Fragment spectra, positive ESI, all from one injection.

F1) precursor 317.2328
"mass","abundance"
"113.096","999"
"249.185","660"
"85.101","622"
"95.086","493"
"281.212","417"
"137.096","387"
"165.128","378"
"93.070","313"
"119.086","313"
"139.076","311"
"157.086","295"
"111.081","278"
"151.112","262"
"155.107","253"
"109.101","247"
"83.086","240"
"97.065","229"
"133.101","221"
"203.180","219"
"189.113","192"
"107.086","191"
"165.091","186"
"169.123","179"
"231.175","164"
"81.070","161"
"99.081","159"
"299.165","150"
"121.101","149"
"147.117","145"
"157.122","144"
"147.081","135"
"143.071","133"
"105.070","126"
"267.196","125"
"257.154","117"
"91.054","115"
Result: Likely formula C17H32O5 ([M+H]+, ion C17H33O5+). (p = 0.97). Eluted at 9.3 min.
Annotated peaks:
  281.212 C17H29O3+ loss of 2 H2O
  267.196 C16H27O3+ loss of CH6O2
  249.185 C16H25O2+ loss of CH8O3
  231.175 C16H23O+ loss of CH10O4
  203.180 C15H23+ loss of C2H10O5
  189.113 C9H17O4+ loss of C8H16O
  169.123 C10H17O2+ loss of C7H16O3
  165.128 C11H17O+ loss of C6H16O4
  165.091 C10H13O2+ loss of C7H20O3
  157.122 C9H17O2+ loss of C8H16O3
  157.086 C8H13O3+ loss of C9H20O2
  155.107 C9H15O2+ loss of C8H18O3
  151.112 C10H15O+ loss of C7H18O4
  147.117 C11H15+ loss of C6H18O5
  147.081 C10H11O+ loss of C7H22O4
  143.071 C7H11O3+ loss of C10H22O2
  139.076 C8H11O2+ loss of C9H22O3
  137.096 C9H13O+ loss of C8H20O4
  133.101 C10H13+ loss of C7H20O5
  121.101 C9H13+ loss of C8H20O5
  119.086 C9H11+ loss of C8H22O5
  113.096 C7H13O+
  111.081 C7H11O+
  109.101 C8H13+
  107.086 C8H11+
  105.070 C8H9+
  99.081 C6H11O+
  97.065 C6H9O+
  95.086 C7H11+
  93.070 C7H9+
  91.054 C7H7+
  85.101 C6H13+
  83.086 C6H11+
  81.070 C6H9+

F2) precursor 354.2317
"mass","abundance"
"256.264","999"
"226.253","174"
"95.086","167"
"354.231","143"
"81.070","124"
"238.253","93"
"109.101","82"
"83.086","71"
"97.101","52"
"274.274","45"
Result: Likely formula C16H35NO5S ([M+H]+, ion C16H36NO5S+). (p = 0.96). Eluted at 9.7 min.
Annotated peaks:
  354.231 precursor
  274.274 C16H36NO2+ loss of SO3
  256.264 C16H34NO+ loss of H2O4S
  226.253 C15H32N+ loss of CH4O5S
  109.101 C8H13+
  97.101 C7H13+
  95.086 C7H11+
  83.086 C6H11+
  81.070 C6H9+

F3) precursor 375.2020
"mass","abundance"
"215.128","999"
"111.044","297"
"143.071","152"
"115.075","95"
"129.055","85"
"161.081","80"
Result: Ion formula C18H31O8+; adduct and structure open. (p = 1.00). Eluted at 9.6 min.
Annotated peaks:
  215.128 C11H19O4+ loss of C7H12O4
  161.081 C7H13O4+
  143.071 C7H11O3+
  129.055 C6H9O3+
  115.075 C6H11O2+
  111.044 C6H7O2+

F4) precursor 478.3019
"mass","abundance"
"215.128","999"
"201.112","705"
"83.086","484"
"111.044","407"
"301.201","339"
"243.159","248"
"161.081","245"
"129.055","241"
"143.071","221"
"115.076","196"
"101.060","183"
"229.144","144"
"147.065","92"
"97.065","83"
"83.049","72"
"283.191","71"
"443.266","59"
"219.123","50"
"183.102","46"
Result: Likely formula C23H40O9 ([M+NH4]+, ion C23H44NO9+). (p = 0.99). Eluted at 9.8 min.
Annotated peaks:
  443.266 C23H39O8+ loss of H2O + NH3
  301.201 C16H29O5+ loss of C7H15NO4
  283.191 C16H27O4+ loss of C7H17NO5
  243.159 C13H23O4+
  229.144 C12H21O4+
  219.123 C10H19O5+
  215.128 C11H19O4+
  201.112 C10H17O4+
  183.102 C10H15O3+
  161.081 C7H13O4+
  147.065 C6H11O4+
  143.071 C7H11O3+
  129.055 C6H9O3+
  115.076 C6H11O2+
  111.044 C6H7O2+
  101.060 C5H9O2+
  97.065 C6H9O+
  83.086 C6H11+
  83.049 C5H7O+

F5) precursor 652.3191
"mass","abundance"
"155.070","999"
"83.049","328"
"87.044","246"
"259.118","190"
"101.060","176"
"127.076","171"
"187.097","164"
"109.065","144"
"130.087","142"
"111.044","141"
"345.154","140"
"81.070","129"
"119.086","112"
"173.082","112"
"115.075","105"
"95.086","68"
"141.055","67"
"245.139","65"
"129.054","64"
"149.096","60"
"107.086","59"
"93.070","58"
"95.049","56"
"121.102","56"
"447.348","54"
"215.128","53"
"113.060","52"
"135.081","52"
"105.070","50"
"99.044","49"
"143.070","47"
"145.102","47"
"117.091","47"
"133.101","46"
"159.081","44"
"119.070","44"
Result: Likely formula C29H46O15 ([M+NH4]+, ion C29H50NO15+). Likely class: Carboxylic acids and derivatives. (p = 0.91). Eluted at 9.7 min.
Annotated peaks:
  345.154 C16H25O8+
  259.118 C12H19O6+
  245.139 C12H21O5+
  215.128 C11H19O4+
  187.097 C9H15O4+
  173.082 C8H13O4+
  159.081 C11H11O+
  155.070 C8H11O3+
  149.096 C10H13O+
  145.102 C11H13+
  143.070 C7H11O3+
  141.055 C7H9O3+
  135.081 C9H11O+
  133.101 C10H13+
  129.054 C6H9O3+
  127.076 C7H11O2+
  121.102 C9H13+
  119.086 C9H11+
  119.070 C5H11O3+
  117.091 C6H13O2+
  115.075 C6H11O2+
  113.060 C6H9O2+
  111.044 C6H7O2+
  109.065 C7H9O+
  107.086 C8H11+
  105.070 C8H9+
  101.060 C5H9O2+
  99.044 C5H7O2+
  95.086 C7H11+
  95.049 C6H7O+
  93.070 C7H9+
  87.044 C4H7O2+
  83.049 C5H7O+
  81.070 C6H9+

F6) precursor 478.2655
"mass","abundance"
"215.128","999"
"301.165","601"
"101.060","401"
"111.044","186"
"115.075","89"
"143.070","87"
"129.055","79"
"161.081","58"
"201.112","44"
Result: Likely formula C22H36O10 ([M+NH4]+, ion C22H40NO10+). Likely class: Carboxylic acids and derivatives. (p = 0.95). Eluted at 9.9 min.
Annotated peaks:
  301.165 C15H25O6+ loss of C7H15NO4
  215.128 C11H19O4+
  201.112 C10H17O4+
  161.081 C7H13O4+
  143.070 C7H11O3+
  129.055 C6H9O3+
  115.075 C6H11O2+
  111.044 C6H7O2+
  101.060 C5H9O2+

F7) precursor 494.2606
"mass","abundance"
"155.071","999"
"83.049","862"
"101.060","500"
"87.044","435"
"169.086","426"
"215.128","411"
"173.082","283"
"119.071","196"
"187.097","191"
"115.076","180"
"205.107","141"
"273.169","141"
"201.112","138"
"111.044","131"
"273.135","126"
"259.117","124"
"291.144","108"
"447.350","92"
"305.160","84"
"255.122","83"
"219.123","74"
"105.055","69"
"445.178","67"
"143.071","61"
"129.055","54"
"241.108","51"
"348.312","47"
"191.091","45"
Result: Likely formula C22H36O11 ([M+NH4]+, ion C22H40NO11+). Likely class: Carboxylic acids and derivatives. (p = 0.97). Eluted at 9.1 min.
Annotated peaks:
  305.160 C14H25O7+ loss of C8H15NO4
  291.144 C13H23O7+
  273.169 C14H25O5+
  259.117 C12H19O6+
  241.108 C12H17O5+
  219.123 C10H19O5+
  215.128 C11H19O4+
  205.107 C9H17O5+
  201.112 C10H17O4+
  191.091 C8H15O5+
  187.097 C9H15O4+
  173.082 C8H13O4+
  169.086 C9H13O3+
  155.071 C8H11O3+
  143.071 C7H11O3+
  129.055 C6H9O3+
  119.071 C5H11O3+
  115.076 C6H11O2+
  111.044 C6H7O2+
  105.055 C4H9O3+
  101.060 C5H9O2+
  87.044 C4H7O2+
  83.049 C5H7O+

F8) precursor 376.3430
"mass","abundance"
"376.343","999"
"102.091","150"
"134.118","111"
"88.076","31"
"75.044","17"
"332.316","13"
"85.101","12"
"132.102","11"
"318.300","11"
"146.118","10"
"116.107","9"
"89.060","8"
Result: Ion formula C21H46NO4+; adduct and structure open. Likely class: Organonitrogen compounds. (p = 1.00). Eluted at 9.8 min.
Annotated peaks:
  376.343 precursor
  332.316 C19H42NO3+ loss of C2H4O
  318.300 C18H40NO3+ loss of C3H6O
  146.118 C7H16NO2+
  134.118 C6H16NO2+
  132.102 C6H14NO2+
  116.107 C6H14NO+
  102.091 C5H12NO+
  88.076 C4H10NO+
  85.101 C6H13+
  75.044 C3H7O2+

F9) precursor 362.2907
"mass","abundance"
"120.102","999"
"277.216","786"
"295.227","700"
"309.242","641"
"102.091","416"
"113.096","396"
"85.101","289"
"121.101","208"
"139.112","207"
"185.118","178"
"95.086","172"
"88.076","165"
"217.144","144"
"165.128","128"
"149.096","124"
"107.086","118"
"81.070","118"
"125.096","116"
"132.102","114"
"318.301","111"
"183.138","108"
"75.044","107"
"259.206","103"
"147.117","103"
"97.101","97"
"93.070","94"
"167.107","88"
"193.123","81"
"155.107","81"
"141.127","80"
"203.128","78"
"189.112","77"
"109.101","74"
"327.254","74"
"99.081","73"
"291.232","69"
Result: Ion formula C19H40NO5+; adduct and structure open. Likely class: Fatty Acyls. (p = 1.00). Eluted at 9.6 min.
Annotated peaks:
  327.254 C19H35O4+ loss of H2O + NH3
  318.301 C18H40NO3+ loss of CO2
  309.242 C19H33O3+ loss of 2 H2O + NH3
  295.227 C18H31O3+ loss of CH9NO2
  291.232 C19H31O2+ loss of H9NO3
  277.216 C18H29O2+ loss of CH11NO3
  259.206 C18H27O+ loss of CH13NO4
  217.144 C11H21O4+ loss of C8H19NO
  203.128 C10H19O4+ loss of C9H21NO
  193.123 C12H17O2+ loss of C7H23NO3
  189.112 C9H17O4+ loss of C10H23NO
  185.118 C10H17O3+ loss of C9H23NO2
  183.138 C11H19O2+ loss of C8H21NO3
  167.107 C10H15O2+ loss of C9H25NO3
  165.128 C11H17O+ loss of C8H23NO4
  155.107 C9H15O2+
  149.096 C10H13O+
  147.117 C11H15+
  141.127 C9H17O+
  139.112 C9H15O+
  125.096 C8H13O+
  121.101 C9H13+
  113.096 C7H13O+
  109.101 C8H13+
  107.086 C8H11+
  99.081 C6H11O+
  97.101 C7H13+
  95.086 C7H11+
  93.070 C7H9+
  85.101 C6H13+
  81.070 C6H9+
  75.044 C3H7O2+

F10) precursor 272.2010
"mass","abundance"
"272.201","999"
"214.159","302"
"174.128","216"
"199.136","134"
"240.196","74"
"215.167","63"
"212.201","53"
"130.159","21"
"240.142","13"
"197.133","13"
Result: Tentative composition C18H26NO+. (p = 0.84). Eluted at 9.8 min.
Annotated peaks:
  272.201 precursor
  215.167 C15H21N+•
  214.159 C15H20N+ loss of C3H6O
  199.136 C14H17N+•
  197.133 C15H17+ loss of C3H9NO
  174.128 C12H16N+ loss of C6H10O
  130.159 C8H20N+ loss of C10H6O

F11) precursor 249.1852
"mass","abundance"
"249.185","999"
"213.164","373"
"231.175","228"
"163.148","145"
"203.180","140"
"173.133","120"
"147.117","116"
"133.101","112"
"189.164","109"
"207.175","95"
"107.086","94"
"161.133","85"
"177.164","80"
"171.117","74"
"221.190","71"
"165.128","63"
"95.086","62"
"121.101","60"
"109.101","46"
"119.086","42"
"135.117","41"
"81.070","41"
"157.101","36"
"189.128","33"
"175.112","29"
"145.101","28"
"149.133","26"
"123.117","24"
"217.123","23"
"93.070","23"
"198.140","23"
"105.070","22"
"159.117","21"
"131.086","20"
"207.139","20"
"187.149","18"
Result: Ion formula C16H25O2+; adduct and structure open. (p = 1.00). Eluted at 9.9 min.
Annotated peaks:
  249.185 precursor
  231.175 C16H23O+ loss of H2O
  221.190 C15H25O+ loss of CO
  213.164 C16H21+ loss of 2 H2O
  207.175 C14H23O+ loss of C2H2O
  207.139 C13H19O2+ loss of C3H6
  203.180 C15H23+ loss of CH2O2
  189.164 C14H21+ loss of C2H4O2
  189.128 C13H17O+ loss of C3H8O
  187.149 C14H19+ loss of C2H6O2
  177.164 C13H21+ loss of C3H4O2
  175.112 C12H15O+ loss of C4H10O
  173.133 C13H17+ loss of C3H8O2
  171.117 C13H15+ loss of C3H10O2
  165.128 C11H17O+ loss of C5H8O
  163.148 C12H19+ loss of C4H6O2
  161.133 C12H17+ loss of C4H8O2
  159.117 C12H15+ loss of C4H10O2
  149.133 C11H17+ loss of C5H8O2
  147.117 C11H15+ loss of C5H10O2
  145.101 C11H13+ loss of C5H12O2
  135.117 C10H15+ loss of C6H10O2
  133.101 C10H13+ loss of C6H12O2
  131.086 C10H11+ loss of C6H14O2
  123.117 C9H15+ loss of C7H10O2
  121.101 C9H13+ loss of C7H12O2
  119.086 C9H11+ loss of C7H14O2
  109.101 C8H13+ loss of C8H12O2
  107.086 C8H11+ loss of C8H14O2
  105.070 C8H9+ loss of C8H16O2
  95.086 C7H11+ loss of C9H14O2
  93.070 C7H9+ loss of C9H16O2
  81.070 C6H9+ loss of C10H16O2

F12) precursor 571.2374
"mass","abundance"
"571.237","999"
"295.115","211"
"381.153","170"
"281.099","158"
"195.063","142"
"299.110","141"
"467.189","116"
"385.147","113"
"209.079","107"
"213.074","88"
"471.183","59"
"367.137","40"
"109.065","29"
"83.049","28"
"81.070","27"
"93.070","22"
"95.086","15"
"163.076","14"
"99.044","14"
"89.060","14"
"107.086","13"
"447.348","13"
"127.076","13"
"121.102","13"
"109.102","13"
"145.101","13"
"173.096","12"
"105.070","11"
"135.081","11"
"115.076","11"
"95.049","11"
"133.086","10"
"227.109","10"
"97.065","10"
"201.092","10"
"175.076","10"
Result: Likely formula C25H40O13 ([M+Na]+, ion C25H40NaO13+). Likely class: Carboxylic acids and derivatives. (p = 0.98). Eluted at 9.3 min.
Annotated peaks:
  571.237 precursor
  471.183 C20H32NaO11+ loss of C5H8O2
  467.189 C21H32NaO10+ loss of C4H8O3
  385.147 C16H26NaO9+ loss of C9H14O4
  381.153 C17H26NaO8+ loss of C8H14O5
  367.137 C16H24NaO8+
  299.110 C12H20NaO7+
  295.115 C13H20NaO6+
  281.099 C12H18NaO6+
  213.074 C8H14NaO5+
  209.079 C9H14NaO4+
  195.063 C8H12NaO4+
  175.076 C11H11O2+
  173.096 C12H13O+
  163.076 C10H11O2+
  145.101 C11H13+
  135.081 C9H11O+
  133.086 C6H13O3+
  127.076 C7H11O2+
  121.102 C9H13+
  115.076 C6H11O2+
  109.102 C8H13+
  109.065 C7H9O+
  107.086 C8H11+
  105.070 C8H9+
  99.044 C5H7O2+
  97.065 C6H9O+
  95.086 C7H11+
  95.049 C6H7O+
  93.070 C7H9+
  89.060 C4H9O2+
  83.049 C5H7O+
  81.070 C6H9+
Possible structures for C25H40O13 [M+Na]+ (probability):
  CCC(O)C(=O)OC(CC)C(=O)OC(CC)C(=O)OC(CC)C(=O)OC(CC)C(=O)OC(CC)C(=O)OC (7%)
  COC(=O)CC(C)OC(=O)CC(C)OC(=O)CC(C)OC(=O)CC(C)OC(=O)CC(C)OC(=O)CC(C)O (in silico) (6%)
  not listed (87%)

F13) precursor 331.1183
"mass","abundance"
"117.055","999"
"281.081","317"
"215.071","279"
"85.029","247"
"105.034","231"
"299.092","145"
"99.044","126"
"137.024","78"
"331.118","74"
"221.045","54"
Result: Likely formula C18H18O6 ([M+H]+, ion C18H19O6+). Likely class: Benzene and substituted derivatives. (p = 0.99). Eluted at 9.1 min.
Annotated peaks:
  331.118 precursor
  299.092 C17H15O5+ loss of CH4O
  281.081 C17H13O4+ loss of CH6O2
  221.045 C11H9O5+ loss of C7H10O
  215.071 C13H11O3+ loss of C5H8O3
  137.024 C7H5O3+ loss of C11H14O3
  117.055 C5H9O3+
  105.034 C7H5O+
  99.044 C5H7O2+
  85.029 C4H5O2+

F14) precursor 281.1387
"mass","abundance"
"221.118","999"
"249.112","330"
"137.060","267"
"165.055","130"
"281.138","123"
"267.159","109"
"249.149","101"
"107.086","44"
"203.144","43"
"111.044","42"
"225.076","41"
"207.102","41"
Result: Likely formula C15H20O5 ([M+H]+, ion C15H21O5+). Likely class: Organooxygen compounds. (p = 0.97). Eluted at 9.2 min.
Annotated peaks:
  281.138 precursor
  249.112 C14H17O4+ loss of CH4O
  225.076 C11H13O5+ loss of C4H8
  221.118 C13H17O3+ loss of C2H4O2
  207.102 C12H15O3+ loss of C3H6O2
  203.144 C14H19O+ loss of CH2O4
  165.055 C9H9O3+ loss of C6H12O2
  137.060 C8H9O2+ loss of C7H12O3
  111.044 C6H7O2+ loss of C9H14O3
  107.086 C8H11+ loss of C7H10O5

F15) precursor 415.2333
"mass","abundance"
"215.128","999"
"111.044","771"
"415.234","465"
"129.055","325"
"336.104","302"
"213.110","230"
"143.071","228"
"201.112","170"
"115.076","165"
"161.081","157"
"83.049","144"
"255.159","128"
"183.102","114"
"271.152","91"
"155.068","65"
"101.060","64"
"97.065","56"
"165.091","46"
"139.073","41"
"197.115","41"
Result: Ion formula C21H35O8+; adduct and structure open. (p = 0.96). Eluted at 9.2 min.
Annotated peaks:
  415.234 precursor
  255.159 C14H23O4+ loss of C7H12O4
  215.128 C11H19O4+
  201.112 C10H17O4+
  183.102 C10H15O3+
  165.091 C10H13O2+
  161.081 C7H13O4+
  143.071 C7H11O3+
  129.055 C6H9O3+
  115.076 C6H11O2+
  111.044 C6H7O2+
  101.060 C5H9O2+
  97.065 C6H9O+
  83.049 C5H7O+

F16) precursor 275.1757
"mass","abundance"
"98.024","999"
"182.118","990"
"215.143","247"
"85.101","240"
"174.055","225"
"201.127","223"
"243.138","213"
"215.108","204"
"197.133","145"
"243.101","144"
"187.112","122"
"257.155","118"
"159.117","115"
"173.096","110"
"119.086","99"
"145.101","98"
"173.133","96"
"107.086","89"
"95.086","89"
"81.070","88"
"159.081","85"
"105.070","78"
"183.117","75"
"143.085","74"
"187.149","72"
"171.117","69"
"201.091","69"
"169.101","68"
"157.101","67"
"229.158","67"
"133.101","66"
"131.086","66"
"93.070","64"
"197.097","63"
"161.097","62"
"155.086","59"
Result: Likely formula C16H22N2O2 ([M+H]+, ion C16H23N2O2+). Likely class: Benzene and substituted derivatives. (p = 0.98). Eluted at 9.7 min.
Annotated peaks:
  215.143 C15H19O+ loss of CH4N2O
  215.108 C14H15O2+ loss of C2H8N2
  201.127 C14H17O+ loss of C2H6N2O
  201.091 C13H13O2+ loss of C3H10N2
  197.133 C15H17+ loss of CH6N2O2
  197.097 C14H13O+ loss of C2H10N2O
  187.149 C14H19+ loss of C2H4N2O2
  187.112 C13H15O+ loss of C3H8N2O
  183.117 C14H15+ loss of C2H8N2O2
  182.118 C10H16NO2+ loss of C6H7N
  174.055 C10H8NO2+ loss of C6H15N
  173.133 C13H17+ loss of C3H6N2O2
  173.096 C12H13O+ loss of C4H10N2O
  171.117 C13H15+ loss of C3H8N2O2
  169.101 C13H13+ loss of C3H10N2O2
  161.097 C11H13O+ loss of C5H10N2O
  159.117 C12H15+ loss of C4H8N2O2
  159.081 C11H11O+ loss of C5H12N2O
  157.101 C12H13+ loss of C4H10N2O2
  155.086 C12H11+ loss of C4H12N2O2
  145.101 C11H13+ loss of C5H10N2O2
  143.085 C11H11+ loss of C5H12N2O2
  133.101 C10H13+ loss of C6H10N2O2
  131.086 C10H11+ loss of C6H12N2O2
  119.086 C9H11+ loss of C7H12N2O2
  107.086 C8H11+ loss of C8H12N2O2
  105.070 C8H9+ loss of C8H14N2O2
  98.024 C4H4NO2+ loss of C12H19N
  95.086 C7H11+ loss of C9H12N2O2
  93.070 C7H9+ loss of C9H14N2O2
  85.101 C6H13+ loss of C10H10N2O2
  81.070 C6H9+ loss of C10H14N2O2

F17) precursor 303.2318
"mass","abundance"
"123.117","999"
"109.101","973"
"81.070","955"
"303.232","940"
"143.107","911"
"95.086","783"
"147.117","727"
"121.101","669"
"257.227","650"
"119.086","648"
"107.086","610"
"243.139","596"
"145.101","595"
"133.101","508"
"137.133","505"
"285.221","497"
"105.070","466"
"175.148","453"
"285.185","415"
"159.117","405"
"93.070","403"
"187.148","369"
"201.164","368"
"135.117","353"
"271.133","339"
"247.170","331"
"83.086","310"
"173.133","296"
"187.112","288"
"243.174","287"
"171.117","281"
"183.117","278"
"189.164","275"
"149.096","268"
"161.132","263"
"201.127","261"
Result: Ion formula C20H31O2+; adduct and structure open. (p = 1.00). Eluted at 9.8 min.
Annotated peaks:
  303.232 precursor
  285.221 C20H29O+ loss of H2O
  257.227 C19H29+ loss of CH2O2
  247.170 C16H23O2+ loss of C4H8
  243.174 C17H23O+ loss of C3H8O
  201.164 C15H21+ loss of C5H10O2
  201.127 C14H17O+ loss of C6H14O
  189.164 C14H21+ loss of C6H10O2
  187.148 C14H19+ loss of C6H12O2
  187.112 C13H15O+ loss of C7H16O
  175.148 C13H19+ loss of C7H12O2
  173.133 C13H17+ loss of C7H14O2
  171.117 C13H15+ loss of C7H16O2
  161.132 C12H17+ loss of C8H14O2
  159.117 C12H15+ loss of C8H16O2
  149.096 C10H13O+ loss of C10H18O
  147.117 C11H15+ loss of C9H16O2
  145.101 C11H13+ loss of C9H18O2
  143.107 C8H15O2+ loss of C12H16
  137.133 C10H17+ loss of C10H14O2
  135.117 C10H15+ loss of C10H16O2
  133.101 C10H13+ loss of C10H18O2
  123.117 C9H15+ loss of C11H16O2
  121.101 C9H13+ loss of C11H18O2
  119.086 C9H11+ loss of C11H20O2
  109.101 C8H13+ loss of C12H18O2
  107.086 C8H11+ loss of C12H20O2
  105.070 C8H9+ loss of C12H22O2
  95.086 C7H11+
  93.070 C7H9+
  83.086 C6H11+
  81.070 C6H9+

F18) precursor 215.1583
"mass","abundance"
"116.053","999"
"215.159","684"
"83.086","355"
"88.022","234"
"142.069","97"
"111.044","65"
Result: Likely formula C11H22N2S ([M+H]+, ion C11H23N2S+). (p = 0.93). Eluted at 9.3 min.
Annotated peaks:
  215.159 precursor
  142.069 C7H12NS+ loss of C4H11N
  116.053 C5H10NS+ loss of C6H13N
  88.022 C3H6NS+ loss of C8H17N
  83.086 C6H11+ loss of C5H12N2S

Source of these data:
Source given for the study: environmental samples
Instrument: Q Exactive
Extract: solid-phase extraction (PPL)
Material: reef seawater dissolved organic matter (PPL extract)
Setting: coral reef, Moorea
Data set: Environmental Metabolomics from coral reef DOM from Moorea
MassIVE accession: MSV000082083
